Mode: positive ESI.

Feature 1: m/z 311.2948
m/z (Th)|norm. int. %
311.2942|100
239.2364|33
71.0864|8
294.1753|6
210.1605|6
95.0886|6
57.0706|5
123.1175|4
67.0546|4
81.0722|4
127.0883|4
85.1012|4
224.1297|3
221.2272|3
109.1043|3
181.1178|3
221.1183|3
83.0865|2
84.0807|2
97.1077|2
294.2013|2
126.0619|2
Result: Ion formula C20H39O2+; adduct and structure open. (p = 0.98). It comes off at 3.9 min.
Peak formulas, by exact mass: 57.0706 = C4H9+; 67.0546 = C5H7+; 71.0864 = C5H11+; 83.0865 = C6H11+; 85.1012 = C6H13+; 123.1175 = C9H15+; 221.2272 = C16H29+ loss of C4H10O2; 239.2364 = C16H31O+ loss of C4H8O; 311.2942 = C20H39O2+ (precursor)
Structure candidates for C20H40O3 [M+H-H2O]+, most likely first: 3-hydroxybutyl hexadecanoate, CCCCCCCCCCCCCCCC(=O)OCCC(C)O (0.07); 2-hydroxybutyl hexadecanoate, CCCCCCCCCCCCCCCC(=O)OCC(O)CC (0.05); none of these (0.88)

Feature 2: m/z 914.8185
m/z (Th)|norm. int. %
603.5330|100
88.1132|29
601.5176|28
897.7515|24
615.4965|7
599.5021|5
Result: Ion formula C58H108NO6+; adduct and structure open. Class: Glycerolipids. (p = 0.99). It comes off at 9.9 min.
Peak formulas, by exact mass: 599.5021 = C39H67O4+; 601.5176 = C39H69O4+; 603.5330 = C39H71O4+; 615.4965 = C39H67O5+

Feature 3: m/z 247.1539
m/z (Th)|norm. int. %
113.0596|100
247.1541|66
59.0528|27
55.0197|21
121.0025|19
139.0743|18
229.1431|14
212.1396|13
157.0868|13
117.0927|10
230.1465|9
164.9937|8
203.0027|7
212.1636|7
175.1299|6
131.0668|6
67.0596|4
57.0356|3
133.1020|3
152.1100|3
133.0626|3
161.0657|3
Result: Likely formula C12H22O5 ([M+H]+, ion C12H23O5+). (p = 0.94). It comes off at 0.5 min.
Peak formulas, by exact mass: 113.0596 = C6H9O2+; 157.0868 = C8H13O3+ loss of C4H10O2; 229.1431 = C12H21O4+ loss of H2O; 247.1541 = C12H23O5+ (precursor)

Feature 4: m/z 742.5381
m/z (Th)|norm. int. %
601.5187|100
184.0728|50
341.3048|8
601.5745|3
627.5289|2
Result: Ion formula C41H77NO8P+; adduct and structure open. Class: Glycerophospholipids. (p = 1.00). It comes off at 6.7 min.
Peak formulas, by exact mass: 184.0728 = C5H15NO4P+; 341.3048 = C21H41O3+; 601.5187 = C39H69O4+

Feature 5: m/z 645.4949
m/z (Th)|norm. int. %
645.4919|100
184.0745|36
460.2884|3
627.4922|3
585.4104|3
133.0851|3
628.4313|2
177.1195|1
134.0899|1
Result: Level 3: SM 30:2;O2 | C35H69N2O6P | [M+H]+. It comes off at 3.7 min.
Peak formulas, by exact mass: 184.0745 = C5H15NO4P+; 645.4919 = C35H70N2O6P+ (precursor)

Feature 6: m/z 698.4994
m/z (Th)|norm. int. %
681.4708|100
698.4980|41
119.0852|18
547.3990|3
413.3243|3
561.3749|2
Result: Ion formula probably C42H68NO7+. (p = 0.58). It comes off at 6.1 min.
Peak formulas, by exact mass: 119.0852 = C9H11+; 681.4708 = C42H65O7+ loss of NH3; 698.4980 = C42H68NO7+ (precursor)

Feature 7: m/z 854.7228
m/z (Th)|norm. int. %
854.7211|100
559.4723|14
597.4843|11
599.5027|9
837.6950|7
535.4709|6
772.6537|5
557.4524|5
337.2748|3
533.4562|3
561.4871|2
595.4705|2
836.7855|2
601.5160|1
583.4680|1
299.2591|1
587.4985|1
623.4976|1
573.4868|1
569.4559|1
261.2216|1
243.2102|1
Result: triacylglycerol; TG 51:6; C54H92O6; [M+NH4]+. It comes off at 9.7 min.
Peak formulas, by exact mass: 243.2102 = C18H27+; 261.2216 = C18H29O+; 299.2591 = C18H35O3+; 337.2748 = C21H37O3+; 533.4562 = C34H61O4+; 535.4709 = C34H63O4+; 559.4723 = C36H63O4+; 561.4871 = C36H65O4+; 569.4559 = C37H61O4+; 573.4868 = C37H65O4+; 595.4705 = C39H63O4+; 599.5027 = C39H67O4+; 837.6950 = C54H93O6+ loss of NH3; 854.7211 = C54H96NO6+ (precursor)

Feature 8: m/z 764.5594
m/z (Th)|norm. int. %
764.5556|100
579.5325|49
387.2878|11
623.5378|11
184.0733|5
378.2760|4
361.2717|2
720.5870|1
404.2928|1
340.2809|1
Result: Ion formula C44H79NO7P+; adduct and structure open. Class: Glycerophospholipids. (p = 1.00). It comes off at 6.9 min.
Peak formulas, by exact mass: 184.0733 = C5H15NO4P+; 378.2760 = C19H41NO4P+; 387.2878 = C25H39O3+; 579.5325 = C37H71O4+; 764.5556 = C44H79NO7P+ (precursor)

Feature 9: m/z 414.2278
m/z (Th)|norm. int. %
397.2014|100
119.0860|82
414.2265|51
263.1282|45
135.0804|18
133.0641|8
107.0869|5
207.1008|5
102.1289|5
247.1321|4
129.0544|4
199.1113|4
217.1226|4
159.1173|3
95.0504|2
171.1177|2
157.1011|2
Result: Likely formula C24H28O5 ([M+NH4]+, ion C24H32NO5+). (p = 0.88). It comes off at 0.9 min.
Peak formulas, by exact mass: 119.0860 = C9H11+; 129.0544 = C6H9O3+; 133.0641 = C9H9O+; 135.0804 = C9H11O+; 207.1008 = C12H15O3+; 247.1321 = C15H19O3+; 263.1282 = C15H19O4+; 397.2014 = C24H29O5+ loss of NH3; 414.2265 = C24H32NO5+ (precursor)

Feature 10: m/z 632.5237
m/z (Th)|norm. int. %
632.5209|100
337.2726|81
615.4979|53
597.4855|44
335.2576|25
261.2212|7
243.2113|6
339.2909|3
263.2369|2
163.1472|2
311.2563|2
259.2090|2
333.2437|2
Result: Formula only (level 4): C37H71NO5, [M+Na]+. It comes off at 6.9 min.
Peak formulas, by exact mass: 243.2113 = C18H27+; 261.2212 = C18H29O+; 615.4979 = C37H68NaO5+ loss of NH3

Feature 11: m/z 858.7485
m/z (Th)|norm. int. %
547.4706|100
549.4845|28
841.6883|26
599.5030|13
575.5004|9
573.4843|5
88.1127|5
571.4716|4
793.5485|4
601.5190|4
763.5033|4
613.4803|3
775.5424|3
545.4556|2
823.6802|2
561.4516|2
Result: Likely formula C54H96O6 ([M+NH4]+, ion C54H100NO6+). Class: Glycerolipids. (p = 0.99). It comes off at 9.4 min.
Peak formulas, by exact mass: 547.4706 = C35H63O4+; 571.4716 = C37H63O4+; 599.5030 = C39H67O4+

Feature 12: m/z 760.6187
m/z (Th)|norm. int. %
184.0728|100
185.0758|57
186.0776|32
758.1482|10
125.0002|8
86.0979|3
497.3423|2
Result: Level 3: PC O-35:1 | C43H86NO7P | [M+H]+. It comes off at 6.2 min.
Peak formulas, by exact mass: 125.0002 = C2H6O4P+; 184.0728 = C5H15NO4P+

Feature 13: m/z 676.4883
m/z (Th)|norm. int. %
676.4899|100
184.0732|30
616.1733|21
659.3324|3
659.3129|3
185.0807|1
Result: Fragments are those of a phosphatidylcholine. Mass fits PC 28:1, C36H70NO8P, as [M+H]+. It comes off at 4.6 min.
Peak formulas, by exact mass: 184.0732 = C5H15NO4P+; 676.4899 = C36H71NO8P+ (precursor)

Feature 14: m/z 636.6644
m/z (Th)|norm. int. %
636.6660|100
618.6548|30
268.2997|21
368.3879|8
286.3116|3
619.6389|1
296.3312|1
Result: Ion formula C42H86NO2+; adduct and structure open. (p = 1.00). It comes off at 9.3 min.
Peak formulas, by exact mass: 268.2997 = C18H38N+; 286.3116 = C18H40NO+; 368.3879 = C24H50NO+; 618.6548 = C42H84NO+ loss of H2O; 636.6660 = C42H86NO2+ (precursor)

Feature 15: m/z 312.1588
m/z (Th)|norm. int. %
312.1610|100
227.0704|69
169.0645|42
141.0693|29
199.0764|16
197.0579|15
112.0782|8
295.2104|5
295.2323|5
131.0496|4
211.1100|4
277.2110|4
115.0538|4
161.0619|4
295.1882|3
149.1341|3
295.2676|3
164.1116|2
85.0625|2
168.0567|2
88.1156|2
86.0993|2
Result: Ion formula C19H22NO3+; adduct and structure open. Class: Benzodioxoles. (p = 1.00). It comes off at 0.7 min.
Peak formulas, by exact mass: 115.0538 = C9H7+; 131.0496 = C9H7O+; 141.0693 = C11H9+; 169.0645 = C12H9O+; 199.0764 = C13H11O2+; 227.0704 = C14H11O3+ loss of C5H11N; 312.1610 = C19H22NO3+ (precursor)

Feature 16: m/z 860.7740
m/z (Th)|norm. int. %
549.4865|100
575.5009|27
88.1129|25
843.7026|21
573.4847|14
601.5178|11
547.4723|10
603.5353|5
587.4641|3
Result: Ion formula C54H102NO6+; adduct and structure open. (p = 0.95). It comes off at 9.6 min.
Peak formulas, by exact mass: 547.4723 = C35H63O4+; 549.4865 = C35H65O4+; 575.5009 = C37H67O4+; 601.5178 = C39H69O4+; 603.5353 = C39H71O4+

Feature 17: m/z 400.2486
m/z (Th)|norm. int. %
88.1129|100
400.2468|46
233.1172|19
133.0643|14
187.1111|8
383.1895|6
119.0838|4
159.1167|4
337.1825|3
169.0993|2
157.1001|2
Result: Ion C24H34NO4+; neutral C24H33NO4, RDBE 9; structure open. It comes off at 1.0 min.
Peak formulas, by exact mass: 88.1129 = C5H14N+; 133.0643 = C9H9O+; 187.1111 = C13H15O+; 233.1172 = C14H17O3+; 400.2468 = C24H34NO4+ (precursor)

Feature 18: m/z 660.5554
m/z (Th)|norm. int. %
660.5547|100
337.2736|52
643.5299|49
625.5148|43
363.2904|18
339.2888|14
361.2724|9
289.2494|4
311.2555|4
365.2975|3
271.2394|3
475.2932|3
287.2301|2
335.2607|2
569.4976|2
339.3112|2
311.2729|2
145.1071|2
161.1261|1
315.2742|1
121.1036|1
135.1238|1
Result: Likely formula C41H70O5 ([M+NH4]+, ion C41H74NO5+). Class: Glycerolipids. (p = 0.99). It comes off at 7.4 min.
Peak formulas, by exact mass: 337.2736 = C21H37O3+; 339.2888 = C21H39O3+; 361.2724 = C23H37O3+; 363.2904 = C23H39O3+; 643.5299 = C41H71O5+ loss of NH3; 660.5547 = C41H74NO5+ (precursor)

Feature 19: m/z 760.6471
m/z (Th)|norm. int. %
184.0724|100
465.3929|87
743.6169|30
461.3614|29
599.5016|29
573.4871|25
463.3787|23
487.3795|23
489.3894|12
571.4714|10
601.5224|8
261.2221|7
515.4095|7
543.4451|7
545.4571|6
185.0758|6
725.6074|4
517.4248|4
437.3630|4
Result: [M+NH4]+ of TG 44:4, C47H82O6 (rule-based lipid annotation). It comes off at 9.1 min.
Peak formulas, by exact mass: 261.2221 = C18H29O+; 437.3630 = C27H49O4+; 461.3614 = C29H49O4+; 463.3787 = C29H51O4+; 465.3929 = C29H53O4+; 487.3795 = C31H51O4+; 515.4095 = C33H55O4+; 517.4248 = C33H57O4+; 545.4571 = C35H61O4+; 571.4714 = C37H63O4+; 573.4871 = C37H65O4+; 599.5016 = C39H67O4+; 601.5224 = C39H69O4+; 725.6074 = C47H81O5+ loss of H2O + NH3; 743.6169 = C47H83O6+ loss of NH3

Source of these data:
Sample origin: Homo sapiens
Material: plasma
Clinical group: healthy control
Treatment: rest
Method: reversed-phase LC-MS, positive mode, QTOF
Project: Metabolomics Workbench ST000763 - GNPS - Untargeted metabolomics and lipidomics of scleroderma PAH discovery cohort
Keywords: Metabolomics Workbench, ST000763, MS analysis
